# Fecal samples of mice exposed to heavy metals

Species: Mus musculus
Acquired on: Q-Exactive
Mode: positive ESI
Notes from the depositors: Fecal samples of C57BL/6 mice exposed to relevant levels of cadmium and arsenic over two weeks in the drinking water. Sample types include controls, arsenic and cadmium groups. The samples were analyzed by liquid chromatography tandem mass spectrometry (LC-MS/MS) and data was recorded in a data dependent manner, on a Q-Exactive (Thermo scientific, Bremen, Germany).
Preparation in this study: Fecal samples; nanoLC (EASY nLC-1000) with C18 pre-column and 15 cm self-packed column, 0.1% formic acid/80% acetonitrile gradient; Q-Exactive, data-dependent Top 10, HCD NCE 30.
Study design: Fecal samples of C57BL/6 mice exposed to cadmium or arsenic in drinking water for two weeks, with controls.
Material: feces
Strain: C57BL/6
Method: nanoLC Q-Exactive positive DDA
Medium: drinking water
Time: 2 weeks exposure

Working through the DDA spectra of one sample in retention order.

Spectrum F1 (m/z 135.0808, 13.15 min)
107.0498:100[C7H7O+ (C2H4 lost)] 118.0657:80 73.0657:56 135.0809:49[C9H11O+ (precursor)] 107.0862:46[C8H11+ (CO lost)] 95.0499:34[C6H7O+ (C3H4 lost)] 79.0551:32[C6H7+ (C3H4O lost)] 93.0707:26[C7H9+ (C2H2O lost)] 91.0550:16[C7H7+ (C2H4O lost)] 59.0502:12[C3H7O+ (C6H4 lost)] 105.0454:12 94.0659:11 89.0606:10 73.0294:7
Which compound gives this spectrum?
Composition C9H11O+; not identified further. Confidence 1.00.

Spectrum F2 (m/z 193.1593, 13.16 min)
175.1488:100[C13H19+ (H2O lost)] 133.1017:43[C10H13+ (C3H8O lost)] 119.0862:34[C9H11+ (C4H10O lost)] 193.1596:27[C13H21O+ (precursor)] 109.1019:27[C8H13+ (C5H8O lost)] 95.0863:20[C7H11+ (C6H10O lost)] 135.1174:13[C10H15+ (C3H6O lost)] 147.1174:12[C11H15+ (C2H6O lost)] 137.0967:11[C9H13O+ (C4H8 lost)] 105.0707:8[C8H9+ (C5H12O lost)] 151.1488:5[C11H19+ (C2H2O lost)] 93.0707:5[C7H9+] 107.0863:4[C8H11+ (C5H10O lost)] 81.0708:4[C6H9+]
What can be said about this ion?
Composition C13H21O+; not identified further. Confidence 1.00.

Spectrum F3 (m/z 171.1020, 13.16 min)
111.0811:100[C7H11O+ (C2H4O2 lost)] 69.0708:96[C5H9+] 125.0967:74[C8H13O+ (CH2O2 lost)] 135.1174:70 107.0862:52[C8H11+ (CH2O2 + H2O lost)] 83.0864:48[C6H11+ (C3H4O3 lost)] 93.0707:48[C7H9+ (C2H6O3 lost)] 153.1279:43 97.0656:39[C6H9O+ (C3H6O2 lost)] 153.0917:28 95.0863:28[C7H11+ (C2H4O3 lost)] 81.0708:22[C6H9+ (C3H6O3 lost)] 55.0553:22[C4H7+] 109.1019:21[C8H13+ (CH2O3 lost)]
What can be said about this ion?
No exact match. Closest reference: FA 13:1;O2 ([M+H-H2O]+ 227.1642), shifted by -56.0626 (-C4H8). (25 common, 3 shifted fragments) Ion formula C9H15O3+. Treat the relationship as a lead only.
